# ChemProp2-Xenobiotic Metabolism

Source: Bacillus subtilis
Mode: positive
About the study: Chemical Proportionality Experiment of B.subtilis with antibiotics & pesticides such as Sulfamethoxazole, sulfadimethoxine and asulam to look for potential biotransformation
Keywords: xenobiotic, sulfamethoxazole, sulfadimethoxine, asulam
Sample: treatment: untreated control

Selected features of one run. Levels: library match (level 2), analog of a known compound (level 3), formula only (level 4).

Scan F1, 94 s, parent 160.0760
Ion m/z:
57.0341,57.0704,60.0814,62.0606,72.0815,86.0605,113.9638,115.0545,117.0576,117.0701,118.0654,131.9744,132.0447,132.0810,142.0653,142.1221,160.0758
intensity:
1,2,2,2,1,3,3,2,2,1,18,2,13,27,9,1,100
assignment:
C3H5O+,-,-,-,-,-,-,C9H7+,-,-,C8H8N+,-,C8H6NO+,C9H10N+,C10H8N+,-,C10H10NO+ (precursor)
What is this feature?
The ion is C10H10NO+. Confidence 1.00.

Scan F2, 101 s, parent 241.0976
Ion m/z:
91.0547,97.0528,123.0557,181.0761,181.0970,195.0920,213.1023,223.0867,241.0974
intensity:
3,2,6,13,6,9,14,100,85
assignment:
-,-,C6H7N2O+,C12H9N2+,-,C13H11N2+,C13H13N2O+,C14H11N2O+,C14H13N2O2+ (precursor)
Annotation?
The ion is C14H13N2O2+. Confidence 1.00.

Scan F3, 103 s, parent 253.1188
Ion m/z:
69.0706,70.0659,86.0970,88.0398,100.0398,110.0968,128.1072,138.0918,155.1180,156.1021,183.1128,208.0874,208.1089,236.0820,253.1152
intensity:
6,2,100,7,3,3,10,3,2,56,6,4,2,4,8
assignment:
C5H9+,-,C5H12N+,C3H6NO2+,-,-,C7H14NO+,-,-,C8H14NO2+,C9H15N2O2+,-,-,-,-
What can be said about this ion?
The ion is C12H17N2O4+. Confidence 0.98.

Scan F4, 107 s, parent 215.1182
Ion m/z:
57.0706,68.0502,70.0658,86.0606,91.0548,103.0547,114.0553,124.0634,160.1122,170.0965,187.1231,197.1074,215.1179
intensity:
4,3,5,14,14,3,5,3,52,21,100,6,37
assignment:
-,-,C4H8N+,C4H8NO+,C7H7+,-,-,-,C11H14N+,C12H12N+,C12H15N2+,C13H13N2+,C13H15N2O+ (precursor)
Best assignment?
The ion is C13H15N2O+. Confidence 0.97.

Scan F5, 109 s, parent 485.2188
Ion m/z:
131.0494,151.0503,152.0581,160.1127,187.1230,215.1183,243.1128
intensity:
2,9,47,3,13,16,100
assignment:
-,C7H7N2O2+,C7H8N2O2+•,-,C12H15N2+,C13H15N2O+,C14H15N2O2+
Identity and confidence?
The ion is C28H29N4O4+. Confidence 0.92.

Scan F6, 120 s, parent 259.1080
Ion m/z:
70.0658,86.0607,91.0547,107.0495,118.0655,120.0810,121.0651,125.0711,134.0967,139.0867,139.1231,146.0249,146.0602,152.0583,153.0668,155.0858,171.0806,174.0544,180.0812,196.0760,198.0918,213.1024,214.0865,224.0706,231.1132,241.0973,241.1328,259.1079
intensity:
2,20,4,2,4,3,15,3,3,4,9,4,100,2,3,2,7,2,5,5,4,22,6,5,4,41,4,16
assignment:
-,C4H8NO+,C7H7+,-,C8H8N+,-,C8H9O+,-,-,-,-,-,C9H8NO+,-,-,-,C12H11O+,-,C13H10N+,C13H10NO+,-,C13H13N2O+,C13H12NO2+,C14H10NO2+,C13H15N2O2+,C14H13N2O2+,-,C14H15N2O3+ (precursor)
Which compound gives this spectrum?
The ion is C14H15N2O3+. Confidence 0.99.

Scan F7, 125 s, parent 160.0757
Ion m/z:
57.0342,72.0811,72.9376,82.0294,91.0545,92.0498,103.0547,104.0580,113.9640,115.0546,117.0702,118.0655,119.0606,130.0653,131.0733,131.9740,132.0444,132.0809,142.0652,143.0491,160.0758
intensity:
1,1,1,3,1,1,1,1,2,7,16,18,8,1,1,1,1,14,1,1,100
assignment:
-,-,-,C4H4NO+,-,-,C8H7+,-,-,C9H7+,C9H9+,C8H8N+,-,-,-,-,-,C9H10N+,C10H8N+,C10H7O+,C10H10NO+ (precursor)
Which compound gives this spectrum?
Likely formula C10H9NO ([M+H]+, ion C10H10NO+). Confidence 0.86.

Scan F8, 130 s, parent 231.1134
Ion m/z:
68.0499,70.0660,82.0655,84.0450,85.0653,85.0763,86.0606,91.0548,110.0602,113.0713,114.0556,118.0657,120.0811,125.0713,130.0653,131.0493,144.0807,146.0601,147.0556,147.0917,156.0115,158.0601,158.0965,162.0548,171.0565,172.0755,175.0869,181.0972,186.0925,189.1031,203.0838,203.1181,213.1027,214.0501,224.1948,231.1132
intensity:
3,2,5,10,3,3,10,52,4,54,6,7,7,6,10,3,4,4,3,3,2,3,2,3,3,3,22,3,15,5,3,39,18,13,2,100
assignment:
C4H6N+,C4H8N+,C5H8N+,C4H6NO+,C5H9O+,C4H9N2+,C4H8NO+,C7H7+,C6H8NO+,C5H9N2O+,C5H8NO2+,C8H8N+,C8H10N+,C6H9N2O+,C9H8N+,C9H7O+,C10H10N+,C9H8NO+,C8H7N2O+,C9H11N2+,-,C10H8NO+,-,C9H8NO2+,C10H7N2O+,C11H10NO+,C10H11N2O+,C9H13N2O2+,C12H12NO+,C11H13N2O+,-,C12H15N2O+,C13H13N2O+,-,-,C13H15N2O2+ (precursor)
Which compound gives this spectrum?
The ion is C13H15N2O2+. Confidence 0.99.

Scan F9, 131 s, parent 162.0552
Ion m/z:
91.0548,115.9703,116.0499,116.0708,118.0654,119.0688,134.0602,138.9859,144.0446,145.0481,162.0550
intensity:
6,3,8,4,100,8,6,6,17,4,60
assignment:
C7H7+,-,C8H6N+,-,C8H8N+,-,C8H8NO+,-,C9H6NO+,-,C9H8NO2+ (precursor)
What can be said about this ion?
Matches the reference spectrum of Indole-3-carboxylic acid. Formula C9H7NO2, ion [M+H]+, structure O=C(O)c1c[nH]c2ccccc12.

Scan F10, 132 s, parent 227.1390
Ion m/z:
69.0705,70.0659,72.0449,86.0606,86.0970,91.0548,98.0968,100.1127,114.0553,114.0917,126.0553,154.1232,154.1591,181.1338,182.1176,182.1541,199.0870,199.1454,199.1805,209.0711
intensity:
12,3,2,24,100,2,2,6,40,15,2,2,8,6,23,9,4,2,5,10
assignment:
C5H9+,-,-,C4H8NO+,C5H12N+,-,-,C6H14N+,C5H8NO2+,C6H12NO+,-,-,-,C10H17N2O+,C10H16NO2+,-,-,-,-,-
Annotation?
Likely formula C11H18N2O3 ([M+H]+, ion C11H19N2O3+). Confidence 0.83.
Ranked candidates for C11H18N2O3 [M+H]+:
cyclo(L-Leu-L-4-Hyp), CC(C)CC1NC(=O)C2CC(O)CN2C1=O 0.15
CC(C)CC1NC(=O)C2C(O)CCN2C1=O 0.11
CCC(C)C1NC(=O)C2CC(O)CN2C1=O 0.06
CCC(C)C1NC(=O)C2C(O)CCN2C1=O 0.04
CC(C)CC1N=C(O)C2CCC(O)N2C1=O 0.03
none of these 0.61

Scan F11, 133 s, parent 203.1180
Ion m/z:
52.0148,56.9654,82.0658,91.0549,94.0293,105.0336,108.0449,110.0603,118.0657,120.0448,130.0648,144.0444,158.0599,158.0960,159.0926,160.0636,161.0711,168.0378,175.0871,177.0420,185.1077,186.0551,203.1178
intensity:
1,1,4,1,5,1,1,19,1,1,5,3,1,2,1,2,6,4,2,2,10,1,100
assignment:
-,-,C5H8N+,C7H7+,C5H4NO+,C7H5O+,C6H6NO+,C6H8NO+,-,C7H6NO+,C9H8N+,C9H6NO+,C10H8NO+,C11H12N+,C10H11N2+,C9H8N2O+•,C9H9N2O+,-,C10H11N2O+,-,C12H13N2+,-,C12H15N2O+ (precursor)
What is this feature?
The ion is C12H15N2O+. Confidence 0.99.

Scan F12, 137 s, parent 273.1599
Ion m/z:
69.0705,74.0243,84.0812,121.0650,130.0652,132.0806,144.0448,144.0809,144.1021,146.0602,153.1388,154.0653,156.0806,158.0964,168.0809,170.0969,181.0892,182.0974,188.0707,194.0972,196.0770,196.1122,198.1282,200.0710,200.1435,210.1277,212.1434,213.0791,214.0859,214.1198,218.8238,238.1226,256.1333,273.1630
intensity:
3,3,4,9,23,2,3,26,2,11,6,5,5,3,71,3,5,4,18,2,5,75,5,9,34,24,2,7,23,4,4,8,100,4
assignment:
-,-,-,C8H9O+,C9H8N+,-,-,C10H10N+,-,C9H8NO+,C9H17N2+,C11H8N+,C11H10N+,-,C12H10N+,-,-,-,C11H10NO2+,-,C13H10NO+,C14H14N+,C14H16N+,C12H10NO2+,C14H18N+,C15H16N+,-,-,C13H12NO2+,-,-,C16H16NO+,C16H18NO2+,C16H21N2O2+ (precursor)
Best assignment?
Likely formula C16H20N2O2 ([M+H]+, ion C16H21N2O2+). Confidence 0.91.

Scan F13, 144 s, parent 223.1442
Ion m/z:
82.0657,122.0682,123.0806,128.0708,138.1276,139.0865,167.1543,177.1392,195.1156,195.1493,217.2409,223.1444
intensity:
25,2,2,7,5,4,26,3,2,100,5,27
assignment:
C5H8N+,-,-,C6H10NO2+,C9H16N+,-,C10H19N2+,-,-,C11H19N2O+,-,C12H19N2O2+ (precursor)
What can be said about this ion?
The ion is C12H19N2O2+. Confidence 1.00.

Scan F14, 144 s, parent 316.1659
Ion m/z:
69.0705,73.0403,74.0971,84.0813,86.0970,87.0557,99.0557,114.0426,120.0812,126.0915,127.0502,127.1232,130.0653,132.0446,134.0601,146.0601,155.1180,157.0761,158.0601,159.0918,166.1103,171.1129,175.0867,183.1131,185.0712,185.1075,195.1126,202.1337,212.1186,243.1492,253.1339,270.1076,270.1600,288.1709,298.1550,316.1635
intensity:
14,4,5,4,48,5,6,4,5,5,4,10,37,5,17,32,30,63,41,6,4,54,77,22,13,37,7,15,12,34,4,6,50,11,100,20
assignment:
-,C2H5N2O+,-,C5H10N+,C5H12N+,-,-,-,C8H10N+,C7H12NO+,-,C7H15N2+,C9H8N+,C8H6NO+,C8H8NO+,C9H8NO+,C8H15N2O+,C10H9N2+,C10H8NO+,C10H11N2+,-,C8H15N2O2+,C10H11N2O+,C9H15N2O2+,C11H9N2O+,-,C10H15N2O2+,-,-,C15H19N2O+,-,-,C16H20N3O+,C16H22N3O2+,C17H20N3O2+,C17H22N3O3+ (precursor)
Annotation?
Level 2: C17H21N3O3 | [M+H]+ | CC(C)CC1NC(=O)C2CC3(O)c4ccccc4NC3N2C1=O Regioisomers cannot be ruled out by MS2.

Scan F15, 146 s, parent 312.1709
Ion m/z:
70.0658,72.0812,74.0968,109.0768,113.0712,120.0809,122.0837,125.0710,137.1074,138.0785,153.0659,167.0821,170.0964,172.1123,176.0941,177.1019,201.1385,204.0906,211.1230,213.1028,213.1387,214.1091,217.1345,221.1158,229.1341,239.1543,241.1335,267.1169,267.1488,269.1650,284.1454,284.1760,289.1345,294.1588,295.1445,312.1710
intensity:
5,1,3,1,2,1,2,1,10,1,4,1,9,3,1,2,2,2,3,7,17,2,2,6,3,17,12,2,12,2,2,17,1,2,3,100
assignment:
C4H8N+,C4H10N+,C4H12N+,C6H9N2+,C5H9N2O+,C8H10N+,C7H10N2+•,C6H9N2O+,C8H13N2+,-,C7H9N2O2+,C8H11N2O2+,C12H12N+,C12H14N+,-,C10H13N2O+,C13H17N2+,-,C14H15N2+,C13H13N2O+,C14H17N2+,-,C13H17N2O+,C11H15N3O2+•,C14H17N2O+,C16H19N2+,C15H17N2O+,-,-,C17H21N2O+,-,C17H22N3O+,-,-,C18H19N2O2+,C18H22N3O2+ (precursor)
What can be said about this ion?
The ion is C18H22N3O2+. Confidence 0.98.

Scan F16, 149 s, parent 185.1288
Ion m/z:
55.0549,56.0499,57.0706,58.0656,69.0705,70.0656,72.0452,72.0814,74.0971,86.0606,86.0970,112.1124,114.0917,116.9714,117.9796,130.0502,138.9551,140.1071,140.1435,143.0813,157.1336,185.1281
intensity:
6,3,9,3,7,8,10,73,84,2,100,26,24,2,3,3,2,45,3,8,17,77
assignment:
C4H7+,-,C4H9+,-,C5H9+,C4H8N+,C3H6NO+,C4H10N+,C4H12N+,-,C5H12N+,C7H14N+,C6H12NO+,-,-,-,-,C8H14NO+,-,C6H11N2O2+,C8H17N2O+,C9H17N2O2+ (precursor)
What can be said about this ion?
The ion is C9H17N2O2+. Confidence 1.00.
Ranked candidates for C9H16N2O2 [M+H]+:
3-methyl-6-(2-methylpropyl)piperazine-2,5-dione, CC(C)CC1NC(=O)C(C)NC1=O 0.16
3-[(2S)-Butan-2-yl]-6-methylpiperazine-2,5-dione, CCC(C)C1NC(=O)C(C)NC1=O 0.08
none of these 0.76

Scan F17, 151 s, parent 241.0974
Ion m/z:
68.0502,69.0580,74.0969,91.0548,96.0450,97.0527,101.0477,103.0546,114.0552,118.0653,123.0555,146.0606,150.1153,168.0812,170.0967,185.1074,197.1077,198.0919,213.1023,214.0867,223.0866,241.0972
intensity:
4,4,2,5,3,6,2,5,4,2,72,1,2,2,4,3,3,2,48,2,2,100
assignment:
C4H6N+,-,-,C7H7+,-,-,-,C8H7+,C5H8NO2+,-,C6H7N2O+,-,-,-,C12H12N+,-,-,-,C13H13N2O+,-,-,C14H13N2O2+ (precursor)
What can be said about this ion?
The ion is C14H13N2O2+. Confidence 0.98.

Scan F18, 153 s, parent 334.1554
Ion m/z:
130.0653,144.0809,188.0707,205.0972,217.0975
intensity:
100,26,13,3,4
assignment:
C9H8N+ indolylmethyl (quinolinium),C10H10N+,C11H10NO2+ (*C(Cc1c[nH]c2ccccc12)C(=O)O),C11H13N2O2+,C12H13N2O2+
Which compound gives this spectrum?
[M+H]+ of C20H19N3O2; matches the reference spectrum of O=C(O)C(Cc1c[nH]c2ccccc12)NCc1c[nH]c2ccccc12.
